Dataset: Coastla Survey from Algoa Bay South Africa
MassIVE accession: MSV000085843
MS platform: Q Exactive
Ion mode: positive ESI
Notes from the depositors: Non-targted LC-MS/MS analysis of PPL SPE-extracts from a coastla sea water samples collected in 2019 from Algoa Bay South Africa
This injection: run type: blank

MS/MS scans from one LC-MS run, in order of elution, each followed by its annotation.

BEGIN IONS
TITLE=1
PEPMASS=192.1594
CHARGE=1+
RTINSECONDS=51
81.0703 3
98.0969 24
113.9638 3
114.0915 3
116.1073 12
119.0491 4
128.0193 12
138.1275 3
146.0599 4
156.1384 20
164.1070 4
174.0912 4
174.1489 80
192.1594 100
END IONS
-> C9H21NO3, [M+H]+: Triisopropanolamine or an isomer (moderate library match). CC(O)CN(CC(C)O)CC(C)O.
Peak assignments: 192.1594 = precursor; 174.1489 = C9H20NO2+ loss of H2O; 156.1384 = C9H18NO+ loss of 2 H2O; 138.1275 = C9H16N+ loss of 3 H2O; 116.1073 = C6H14NO+ loss of C3H8O2; 114.0915 = C6H12NO+ loss of C3H10O2; 98.0969 = C6H12N+ loss of C3H10O3; 81.0703 = C6H9+

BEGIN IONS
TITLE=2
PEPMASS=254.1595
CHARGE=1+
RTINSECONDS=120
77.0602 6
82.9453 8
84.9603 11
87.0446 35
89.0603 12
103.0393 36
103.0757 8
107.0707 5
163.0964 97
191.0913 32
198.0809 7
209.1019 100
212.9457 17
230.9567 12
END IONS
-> Likely formula C10H20O6 ([M+NH4]+, ion C10H24NO6+). Estimated probability 0.94.
Peak assignments: 209.1019 = C8H17O6+ loss of C2H7N; 191.0913 = C8H15O5+ loss of C2H9NO; 163.0964 = C7H15O4+ loss of C3H9NO2; 107.0707 = C4H11O3+; 103.0757 = C5H11O2+; 103.0393 = C4H7O3+; 89.0603 = C4H9O2+; 87.0446 = C4H7O2+; 77.0602 = C3H9O2+
Candidates for C10H20O6 [M+NH4]+, with the chance of each: ethyl 2-[2-[2-(2-hydroxyethoxy)ethoxy]ethoxy]acetate, CCOC(=O)COCCOCCOCCO 0.23; not listed 0.77

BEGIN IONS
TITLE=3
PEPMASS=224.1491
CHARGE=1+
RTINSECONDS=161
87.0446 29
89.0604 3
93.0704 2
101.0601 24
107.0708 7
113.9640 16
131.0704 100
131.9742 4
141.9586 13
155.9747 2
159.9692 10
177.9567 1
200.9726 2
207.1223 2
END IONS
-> Ion formula C9H22NO5+; adduct and structure open. Estimated probability 0.92.
Peak assignments: 131.0704 = C6H11O3+ loss of C3H11NO2; 107.0708 = C4H11O3+; 101.0601 = C5H9O2+; 87.0446 = C4H7O2+

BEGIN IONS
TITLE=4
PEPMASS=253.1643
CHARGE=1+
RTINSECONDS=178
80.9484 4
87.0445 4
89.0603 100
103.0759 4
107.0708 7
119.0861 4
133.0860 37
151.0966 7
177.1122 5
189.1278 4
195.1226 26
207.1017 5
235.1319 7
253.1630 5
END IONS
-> Ion formula C11H25O6+; adduct and structure open. Class: Organooxygen compounds. Estimated probability 1.00.
Peak assignments: 253.1630 = precursor; 195.1226 = C8H19O5+ loss of C3H6O; 177.1122 = C8H17O4+ loss of C3H8O2; 151.0966 = C6H15O4+; 133.0860 = C6H13O3+; 119.0861 = C9H11+; 107.0708 = C4H11O3+; 103.0759 = C5H11O2+; 89.0603 = C4H9O2+

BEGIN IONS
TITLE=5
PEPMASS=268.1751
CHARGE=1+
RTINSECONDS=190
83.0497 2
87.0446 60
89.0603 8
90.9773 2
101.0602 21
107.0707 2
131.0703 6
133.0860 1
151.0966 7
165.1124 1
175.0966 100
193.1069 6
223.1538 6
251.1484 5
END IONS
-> Likely formula C11H22O6 ([M+NH4]+, ion C11H26NO6+). Estimated probability 0.98.
Peak assignments: 223.1538 = C10H23O5+ loss of CH3NO; 193.1069 = C8H17O5+ loss of C3H9NO; 175.0966 = C8H15O4+ loss of C3H11NO2; 151.0966 = C6H15O4+; 131.0703 = C6H11O3+; 101.0602 = C5H9O2+; 89.0603 = C4H9O2+; 87.0446 = C4H7O2+

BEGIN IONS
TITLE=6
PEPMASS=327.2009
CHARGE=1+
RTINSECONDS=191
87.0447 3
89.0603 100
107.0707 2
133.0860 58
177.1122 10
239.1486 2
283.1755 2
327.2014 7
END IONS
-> Ion formula C14H31O8+; adduct and structure open. Class: Organooxygen compounds. Estimated probability 1.00.
Peak assignments: 327.2014 = precursor; 177.1122 = C8H17O4+; 133.0860 = C6H13O3+; 89.0603 = C4H9O2+

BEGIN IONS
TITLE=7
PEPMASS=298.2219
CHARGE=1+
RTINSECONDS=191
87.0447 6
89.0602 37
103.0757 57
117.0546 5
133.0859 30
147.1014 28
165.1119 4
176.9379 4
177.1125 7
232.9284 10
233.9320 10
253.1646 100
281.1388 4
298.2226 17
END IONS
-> Likely formula C13H28O6 ([M+NH4]+, ion C13H32NO6+). Estimated probability 0.94.
Peak assignments: 298.2226 = precursor; 253.1646 = C11H25O6+ loss of C2H7N; 147.1014 = C7H15O3+; 133.0859 = C6H13O3+; 117.0546 = C5H9O3+; 103.0757 = C5H11O2+; 89.0602 = C4H9O2+; 87.0447 = C4H7O2+

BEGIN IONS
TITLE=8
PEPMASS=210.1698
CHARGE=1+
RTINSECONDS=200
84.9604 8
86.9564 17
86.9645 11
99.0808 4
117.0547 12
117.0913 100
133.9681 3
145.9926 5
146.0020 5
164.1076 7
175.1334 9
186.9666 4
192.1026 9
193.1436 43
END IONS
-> Likely formula C9H20O4 ([M+NH4]+, ion C9H24NO4+). Class: Organooxygen compounds. Estimated probability 0.97.
Peak assignments: 193.1436 = C9H21O4+ loss of NH3; 175.1334 = C9H19O3+ loss of H2O + NH3; 117.0913 = C6H13O2+ loss of C3H11NO2
Candidates for C9H20O4 [M+NH4]+, with the chance of each: 3-[3-(3-hydroxypropoxy)propoxy]propan-1-ol, OCCCOCCCOCCCO 0.18; not listed 0.82

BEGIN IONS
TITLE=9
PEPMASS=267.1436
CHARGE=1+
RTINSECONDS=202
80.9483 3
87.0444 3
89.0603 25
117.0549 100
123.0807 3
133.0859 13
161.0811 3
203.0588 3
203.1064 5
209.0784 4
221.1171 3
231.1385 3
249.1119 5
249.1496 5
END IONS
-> Likely formula C11H22O7 ([M+H]+, ion C11H23O7+). Class: Carboxylic acids and derivatives. Estimated probability 0.97.
Peak assignments: 133.0859 = C6H13O3+; 117.0549 = C5H9O3+; 89.0603 = C4H9O2+
Candidates for C11H22O7 [M+H]+, with the chance of each: COC(=O)COCCOCCOCCOCCO 0.13; not listed 0.87

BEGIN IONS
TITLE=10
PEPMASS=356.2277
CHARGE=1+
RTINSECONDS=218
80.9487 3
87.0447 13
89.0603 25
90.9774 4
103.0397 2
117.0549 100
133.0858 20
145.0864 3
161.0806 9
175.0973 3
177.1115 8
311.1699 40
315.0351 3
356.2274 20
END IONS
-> Likely formula C15H30O8 ([M+NH4]+, ion C15H34NO8+). Estimated probability 0.94.
Peak assignments: 356.2274 = precursor; 161.0806 = C7H13O4+; 133.0858 = C6H13O3+; 117.0549 = C5H9O3+; 89.0603 = C4H9O2+; 87.0447 = C4H7O2+
Candidates for C15H30O8 [M+NH4]+, with the chance of each: CCOCCOCCOCCOCCOCCOCC(=O)OC 0.30; CCOC(=O)CCOCCOCCOCCOCCOCCO 0.04; not listed 0.66

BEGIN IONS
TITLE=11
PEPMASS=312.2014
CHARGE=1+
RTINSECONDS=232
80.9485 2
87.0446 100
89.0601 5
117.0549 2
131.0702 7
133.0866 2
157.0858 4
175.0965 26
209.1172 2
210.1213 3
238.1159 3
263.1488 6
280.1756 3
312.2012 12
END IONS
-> Likely formula C13H26O7 ([M+NH4]+, ion C13H30NO7+). Class: Organooxygen compounds. Estimated probability 0.98.
Peak assignments: 312.2012 = precursor; 263.1488 = C12H23O6+ loss of CH7NO; 157.0858 = C8H13O3+; 131.0702 = C6H11O3+; 89.0601 = C4H9O2+; 87.0446 = C4H7O2+
Candidates for C13H26O7 [M+NH4]+, with the chance of each: COCCOCCOCCOCCOCCOC(C)=O 0.18; 2-methoxy-1,4,7,10,13,16-hexaoxacyclooctadecane, COC1COCCOCCOCCOCCOCCO1 0.07; COCCOCCOCCOCCOCCOCC=O 0.03; not listed 0.72

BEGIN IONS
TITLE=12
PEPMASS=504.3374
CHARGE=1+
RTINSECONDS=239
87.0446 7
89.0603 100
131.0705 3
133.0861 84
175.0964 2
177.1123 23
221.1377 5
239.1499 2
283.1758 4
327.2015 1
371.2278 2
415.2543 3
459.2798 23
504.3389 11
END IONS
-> Likely formula C22H46O11 ([M+NH4]+, ion C22H50NO11+). Class: Organooxygen compounds. Estimated probability 0.94.
Peak assignments: 504.3389 = precursor; 283.1758 = C12H27O7+; 177.1123 = C8H17O4+; 133.0861 = C6H13O3+; 89.0603 = C4H9O2+; 87.0446 = C4H7O2+
Candidates for C22H46O11 [M+NH4]+, with the chance of each: CCOCCOCCOCCOCCOCCOCCOCCOCCOCCOCCO 0.62; OCCOCCOCCOCCOCCCCOCCOCCOCCOCCOCCO 0.03; not listed 0.35

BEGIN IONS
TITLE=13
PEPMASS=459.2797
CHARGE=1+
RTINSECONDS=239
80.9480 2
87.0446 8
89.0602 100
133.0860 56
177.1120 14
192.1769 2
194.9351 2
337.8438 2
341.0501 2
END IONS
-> C20H42O11, seen as [M+H]+; assigned to decaethylene glycol, OCCOCCOCCOCCOCCOCCOCCOCCOCCOCCO. Class: Organooxygen compounds. Estimated probability 0.91.
Peak assignments: 177.1120 = C8H17O4+; 133.0860 = C6H13O3+; 89.0602 = C4H9O2+; 87.0446 = C4H7O2+
Candidates for C20H42O11 [M+H]+, with the chance of each: decaethylene glycol, OCCOCCOCCOCCOCCOCCOCCOCCOCCOCCO 0.91; not listed 0.09

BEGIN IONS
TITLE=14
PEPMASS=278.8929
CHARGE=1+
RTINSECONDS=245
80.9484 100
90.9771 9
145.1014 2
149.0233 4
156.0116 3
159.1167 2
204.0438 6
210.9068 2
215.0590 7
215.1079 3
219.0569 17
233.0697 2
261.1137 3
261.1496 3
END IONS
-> Not annotated.

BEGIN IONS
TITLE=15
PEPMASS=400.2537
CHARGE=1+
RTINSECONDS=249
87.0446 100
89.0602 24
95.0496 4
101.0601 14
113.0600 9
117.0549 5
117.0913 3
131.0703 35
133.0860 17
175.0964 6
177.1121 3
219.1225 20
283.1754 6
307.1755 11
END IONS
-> Likely formula C17H34O9 ([M+NH4]+, ion C17H38NO9+). Estimated probability 0.94.
Peak assignments: 307.1755 = C14H27O7+ loss of C3H11NO2; 283.1754 = C12H27O7+; 219.1225 = C10H19O5+; 175.0964 = C8H15O4+; 133.0860 = C6H13O3+; 131.0703 = C6H11O3+; 117.0549 = C5H9O3+; 113.0600 = C6H9O2+; 101.0601 = C5H9O2+; 89.0602 = C4H9O2+; 87.0446 = C4H7O2+
Candidates for C17H34O9 [M+NH4]+, with the chance of each: COCCOCCOCCOCCOCCOCCOCCC(=O)OC 0.30; not listed 0.70

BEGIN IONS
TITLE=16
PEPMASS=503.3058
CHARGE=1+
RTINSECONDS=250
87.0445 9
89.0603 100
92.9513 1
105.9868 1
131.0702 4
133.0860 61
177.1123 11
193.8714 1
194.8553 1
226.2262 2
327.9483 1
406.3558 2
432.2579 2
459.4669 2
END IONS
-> C22H46O12, seen as [M+H]+. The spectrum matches undecaethylene glycol, OCCOCCOCCOCCOCCOCCOCCOCCOCCOCCOCCO (MSI level 2). Belongs to Organic oxygen compounds > Organooxygen compounds.
Peak assignments: 177.1123 = C8H17O4+; 133.0860 = C6H13O3+; 131.0702 = C6H11O3+; 89.0603 = C4H9O2+; 87.0445 = C4H7O2+

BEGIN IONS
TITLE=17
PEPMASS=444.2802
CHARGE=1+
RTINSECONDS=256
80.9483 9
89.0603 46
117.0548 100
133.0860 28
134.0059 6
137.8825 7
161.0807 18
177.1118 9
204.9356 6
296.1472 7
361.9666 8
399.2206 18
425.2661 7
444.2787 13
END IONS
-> Likely formula C19H38O10 ([M+NH4]+, ion C19H42NO10+). Class: Carboxylic acids and derivatives. Estimated probability 0.92.
Peak assignments: 444.2787 = precursor; 177.1118 = C8H17O4+; 161.0807 = C7H13O4+; 133.0860 = C6H13O3+; 117.0548 = C5H9O3+; 89.0603 = C4H9O2+
Candidates for C19H38O10 [M+NH4]+, with the chance of each: CCOC(=O)CCOCCOCCOCCOCCOCCOCCOCCO 0.30; CCOCCOCCOCCOCCOCCOCCOCCOCC(=O)OC 0.22; not listed 0.48

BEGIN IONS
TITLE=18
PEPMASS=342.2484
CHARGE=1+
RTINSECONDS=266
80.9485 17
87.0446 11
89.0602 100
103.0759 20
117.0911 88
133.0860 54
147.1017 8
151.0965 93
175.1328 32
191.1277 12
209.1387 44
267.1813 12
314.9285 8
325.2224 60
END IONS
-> Likely formula C15H32O7 ([M+NH4]+, ion C15H36NO7+). Class: Organooxygen compounds. Estimated probability 0.95.
Peak assignments: 325.2224 = C15H33O7+ loss of NH3; 267.1813 = C12H27O6+ loss of C3H9NO; 209.1387 = C9H21O5+; 175.1328 = C9H19O3+; 151.0965 = C6H15O4+; 147.1017 = C7H15O3+; 133.0860 = C6H13O3+; 117.0911 = C6H13O2+; 103.0759 = C5H11O2+; 89.0602 = C4H9O2+; 87.0446 = C4H7O2+
Candidates for C15H32O7 [M+NH4]+, with the chance of each: OCCCOCCCOCCCOCCOCCOCCO (in silico) 0.06; CC(O)COC(C)COC(C)COCCOCCOCCO (in silico) 0.04; CC(CO)OCC(C)OCC(C)OCCOCCOCCO (in silico) 0.04; not listed 0.86

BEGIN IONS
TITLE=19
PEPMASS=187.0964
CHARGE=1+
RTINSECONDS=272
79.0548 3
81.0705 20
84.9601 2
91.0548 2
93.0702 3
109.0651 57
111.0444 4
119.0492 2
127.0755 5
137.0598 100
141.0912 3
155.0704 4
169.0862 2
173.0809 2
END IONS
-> Ion formula C9H15O4+; adduct and structure open. Estimated probability 1.00.
Peak assignments: 137.0598 = C8H9O2+ loss of CH6O2; 127.0755 = C7H11O2+ loss of C2H4O2; 111.0444 = C6H7O2+ loss of C3H8O2; 109.0651 = C7H9O+ loss of C2H6O3; 81.0705 = C6H9+

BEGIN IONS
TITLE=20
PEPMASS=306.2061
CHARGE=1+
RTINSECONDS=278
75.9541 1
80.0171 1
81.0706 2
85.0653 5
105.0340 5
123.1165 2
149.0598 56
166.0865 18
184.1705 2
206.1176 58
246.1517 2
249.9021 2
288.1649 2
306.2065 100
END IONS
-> Likely formula C18H27NO3 ([M+H]+, ion C18H28NO3+). Class: Benzene and substituted derivatives. Estimated probability 1.00.
Peak assignments: 306.2065 = precursor; 206.1176 = C12H16NO2+; 166.0865 = C9H12NO2+; 149.0598 = C9H9O2+; 105.0340 = C7H5O+; 85.0653 = C5H9O+
Candidates for C18H27NO3 [M+H]+, with the chance of each: CC1(C)CC(O)CC(C)(C)N1CCOC(=O)c1ccccc1 (in silico) 0.20; not listed 0.80

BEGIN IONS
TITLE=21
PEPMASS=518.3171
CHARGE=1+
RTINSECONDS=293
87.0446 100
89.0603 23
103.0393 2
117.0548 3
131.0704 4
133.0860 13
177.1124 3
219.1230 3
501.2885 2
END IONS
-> Likely formula C22H44O12 ([M+NH4]+, ion C22H48NO12+). Class: Carboxylic acids and derivatives. Estimated probability 1.00.
Peak assignments: 133.0860 = C6H13O3+; 131.0704 = C6H11O3+; 89.0603 = C4H9O2+; 87.0446 = C4H7O2+
Candidates for C22H44O12 [M+NH4]+, with the chance of each: CC(=O)OCCOCCOCCOCCOCCOCCOCCOCCOCCOCCO (in silico) 0.21; COC(=O)CCOCCOCCOCCOCCOCCOCCOCCOCCOCCO 0.03; not listed 0.76

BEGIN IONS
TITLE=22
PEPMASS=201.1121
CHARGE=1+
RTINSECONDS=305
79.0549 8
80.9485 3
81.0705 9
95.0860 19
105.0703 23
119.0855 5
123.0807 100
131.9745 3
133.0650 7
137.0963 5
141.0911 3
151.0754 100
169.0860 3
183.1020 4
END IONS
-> Ion formula C10H17O4+; adduct and structure open. Estimated probability 1.00.
Peak assignments: 183.1020 = C10H15O3+ loss of H2O; 151.0754 = C9H11O2+ loss of CH6O2; 137.0963 = C9H13O+ loss of CH2O2 + H2O; 133.0650 = C9H9O+ loss of CH8O3; 123.0807 = C8H11O+ loss of C2H6O3; 119.0855 = C9H11+ loss of CH6O4; 105.0703 = C8H9+ loss of C2H8O4; 95.0860 = C7H11+; 81.0705 = C6H9+; 79.0549 = C6H7+

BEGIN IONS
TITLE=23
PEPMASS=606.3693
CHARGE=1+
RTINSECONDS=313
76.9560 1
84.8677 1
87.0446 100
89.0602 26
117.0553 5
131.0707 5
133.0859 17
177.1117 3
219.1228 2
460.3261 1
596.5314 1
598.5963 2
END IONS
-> Likely formula C26H52O14 ([M+NH4]+, ion C26H56NO14+). Class: Carboxylic acids and derivatives. Estimated probability 1.00.
Peak assignments: 133.0859 = C6H13O3+; 131.0707 = C6H11O3+; 117.0553 = C5H9O3+; 89.0602 = C4H9O2+; 87.0446 = C4H7O2+
Candidates for C26H52O14 [M+NH4]+, with the chance of each: CC(=O)OCCOCCOCCOCCOCCOCCOCCOCCOCCOCCOCCOCCO (in silico) 0.23; not listed 0.77

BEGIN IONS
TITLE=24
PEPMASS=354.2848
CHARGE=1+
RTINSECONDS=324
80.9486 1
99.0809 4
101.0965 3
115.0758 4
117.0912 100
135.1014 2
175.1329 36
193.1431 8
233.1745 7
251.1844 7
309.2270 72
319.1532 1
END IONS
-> Likely formula C17H36O6 ([M+NH4]+, ion C17H40NO6+). Class: Organooxygen compounds. Estimated probability 0.98.
Peak assignments: 193.1431 = C9H21O4+; 175.1329 = C9H19O3+; 117.0912 = C6H13O2+; 115.0758 = C6H11O2+
Candidates for C17H36O6 [M+NH4]+, with the chance of each: CCOCC(C)OCC(C)OCC(C)OCC(C)OCC(C)O 0.43; CCOC(C)COC(C)COC(C)COC(C)COC(C)CO 0.11; CCOCCCOCCCOCCCOCCCOCCCO (in silico) 0.03; not listed 0.43

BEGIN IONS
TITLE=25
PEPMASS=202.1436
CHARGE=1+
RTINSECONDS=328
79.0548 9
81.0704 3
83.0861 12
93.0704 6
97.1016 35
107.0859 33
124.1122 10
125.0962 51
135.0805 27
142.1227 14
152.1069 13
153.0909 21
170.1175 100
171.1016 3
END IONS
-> Ion formula C10H20NO3+; adduct and structure open. Class: Fatty Acyls. Estimated probability 1.00.
Peak assignments: 170.1175 = C9H16NO2+ loss of CH4O; 153.0909 = C9H13O2+ loss of CH7NO; 152.1069 = C9H14NO+ loss of CH6O2; 142.1227 = C8H16NO+ loss of C2H4O2; 135.0805 = C9H11O+ loss of CH9NO2; 125.0962 = C8H13O+ loss of C2H7NO2; 124.1122 = C8H14N+ loss of C2H6O3; 107.0859 = C8H11+ loss of C2H9NO3; 97.1016 = C7H13+; 93.0704 = C7H9+; 83.0861 = C6H11+; 79.0548 = C6H7+

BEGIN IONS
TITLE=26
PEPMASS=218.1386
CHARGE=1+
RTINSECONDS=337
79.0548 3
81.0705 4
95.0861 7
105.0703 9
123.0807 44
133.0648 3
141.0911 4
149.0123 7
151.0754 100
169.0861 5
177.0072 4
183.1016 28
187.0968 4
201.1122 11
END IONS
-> Ion formula C10H20NO4+; adduct and structure open. Estimated probability 1.00.
Peak assignments: 201.1122 = C10H17O4+ loss of NH3; 187.0968 = C9H15O4+ loss of CH5N; 183.1016 = C10H15O3+ loss of H2O + NH3; 169.0861 = C9H13O3+ loss of CH7NO; 151.0754 = C9H11O2+ loss of CH9NO2; 141.0911 = C8H13O2+ loss of C2H7NO2; 123.0807 = C8H11O+ loss of C2H9NO3; 105.0703 = C8H9+; 95.0861 = C7H11+; 81.0705 = C6H9+

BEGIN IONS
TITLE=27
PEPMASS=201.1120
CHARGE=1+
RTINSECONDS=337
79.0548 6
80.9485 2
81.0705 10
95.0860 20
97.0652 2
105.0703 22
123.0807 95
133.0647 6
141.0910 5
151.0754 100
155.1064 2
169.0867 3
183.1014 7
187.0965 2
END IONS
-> Ion formula C10H17O4+; adduct and structure open. Estimated probability 1.00.
Peak assignments: 183.1014 = C10H15O3+ loss of H2O; 151.0754 = C9H11O2+ loss of CH6O2; 141.0910 = C8H13O2+ loss of C2H4O2; 133.0647 = C9H9O+ loss of CH8O3; 123.0807 = C8H11O+ loss of C2H6O3; 105.0703 = C8H9+ loss of C2H8O4; 95.0860 = C7H11+; 81.0705 = C6H9+; 79.0548 = C6H7+

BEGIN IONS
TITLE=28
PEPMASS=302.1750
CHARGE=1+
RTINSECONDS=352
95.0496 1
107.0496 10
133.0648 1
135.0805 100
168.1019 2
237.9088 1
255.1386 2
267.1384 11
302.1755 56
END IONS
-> Ion formula C18H24NO3+; adduct and structure open. Class: Benzene and substituted derivatives. Estimated probability 1.00.
Peak assignments: 302.1755 = precursor; 267.1384 = C18H19O2+ loss of H2O + NH3; 135.0805 = C9H11O+; 107.0496 = C7H7O+

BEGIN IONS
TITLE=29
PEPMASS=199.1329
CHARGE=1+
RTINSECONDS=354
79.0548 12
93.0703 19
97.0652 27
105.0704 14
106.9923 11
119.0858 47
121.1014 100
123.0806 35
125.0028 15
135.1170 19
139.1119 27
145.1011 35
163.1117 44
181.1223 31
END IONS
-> Likely formula C11H18O3 ([M+H]+, ion C11H19O3+). Estimated probability 0.88.
Peak assignments: 181.1223 = C11H17O2+ loss of H2O; 163.1117 = C11H15O+ loss of 2 H2O; 145.1011 = C11H13+ loss of 3 H2O; 139.1119 = C9H15O+ loss of C2H4O2; 135.1170 = C10H15+ loss of CH2O2 + H2O; 123.0806 = C8H11O+ loss of C3H8O2; 121.1014 = C9H13+ loss of C2H6O3; 119.0858 = C9H11+ loss of C2H8O3; 105.0704 = C8H9+ loss of C3H10O3; 97.0652 = C6H9O+; 93.0703 = C7H9+; 79.0548 = C6H7+

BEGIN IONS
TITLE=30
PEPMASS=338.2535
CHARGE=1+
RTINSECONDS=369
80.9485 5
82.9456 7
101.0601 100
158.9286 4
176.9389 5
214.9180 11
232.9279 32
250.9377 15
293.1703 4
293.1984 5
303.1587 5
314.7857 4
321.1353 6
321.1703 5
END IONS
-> Likely formula C16H32O6 ([M+NH4]+, ion C16H36NO6+). Estimated probability 0.93.
Peak assignments: 101.0601 = C5H9O2+

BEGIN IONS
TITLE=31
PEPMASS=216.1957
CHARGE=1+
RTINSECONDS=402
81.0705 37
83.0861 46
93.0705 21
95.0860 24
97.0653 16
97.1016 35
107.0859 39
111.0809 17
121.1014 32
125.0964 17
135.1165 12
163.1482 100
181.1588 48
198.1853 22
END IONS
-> Ion formula C12H26NO2+; adduct and structure open. Estimated probability 1.00.
Peak assignments: 198.1853 = C12H24NO+ loss of H2O; 181.1588 = C12H21O+ loss of H2O + NH3; 163.1482 = C12H19+ loss of 2 H2O + NH3; 135.1165 = C10H15+ loss of C2H11NO2; 121.1014 = C9H13+ loss of C3H13NO2; 111.0809 = C7H11O+; 107.0859 = C8H11+; 97.1016 = C7H13+; 97.0653 = C6H9O+; 95.0860 = C7H11+; 93.0705 = C7H9+; 83.0861 = C6H11+; 81.0705 = C6H9+

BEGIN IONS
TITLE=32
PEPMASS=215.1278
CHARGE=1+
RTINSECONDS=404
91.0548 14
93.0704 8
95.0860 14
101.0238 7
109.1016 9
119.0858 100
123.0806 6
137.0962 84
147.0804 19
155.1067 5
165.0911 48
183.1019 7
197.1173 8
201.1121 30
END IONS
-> Ion formula C11H19O4+; adduct and structure open. Estimated probability 1.00.
Peak assignments: 201.1121 = C10H17O4+ loss of CH2; 197.1173 = C11H17O3+ loss of H2O; 183.1019 = C10H15O3+ loss of CH4O; 165.0911 = C10H13O2+ loss of CH6O2; 155.1067 = C9H15O2+ loss of C2H4O2; 147.0804 = C10H11O+ loss of CH8O3; 137.0962 = C9H13O+ loss of C2H6O3; 123.0806 = C8H11O+ loss of C3H8O3; 119.0858 = C9H11+ loss of C2H8O4; 109.1016 = C8H13+; 101.0238 = C4H5O3+; 95.0860 = C7H11+; 93.0704 = C7H9+; 91.0548 = C7H7+

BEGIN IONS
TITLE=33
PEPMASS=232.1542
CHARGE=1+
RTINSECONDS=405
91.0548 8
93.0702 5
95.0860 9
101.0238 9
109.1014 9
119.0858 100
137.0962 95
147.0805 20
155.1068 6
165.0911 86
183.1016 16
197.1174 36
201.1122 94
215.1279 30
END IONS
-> Likely formula C11H18O4 ([M+NH4]+, ion C11H22NO4+). Estimated probability 0.95.
Peak assignments: 215.1279 = C11H19O4+ loss of NH3; 201.1122 = C10H17O4+ loss of CH5N; 197.1174 = C11H17O3+ loss of H2O + NH3; 183.1016 = C10H15O3+ loss of CH7NO; 165.0911 = C10H13O2+ loss of CH9NO2; 155.1068 = C9H15O2+ loss of C2H7NO2; 147.0805 = C10H11O+ loss of CH11NO3; 137.0962 = C9H13O+ loss of C2H9NO3; 119.0858 = C9H11+; 109.1014 = C8H13+; 101.0238 = C4H5O3+; 95.0860 = C7H11+; 93.0702 = C7H9+; 91.0548 = C7H7+
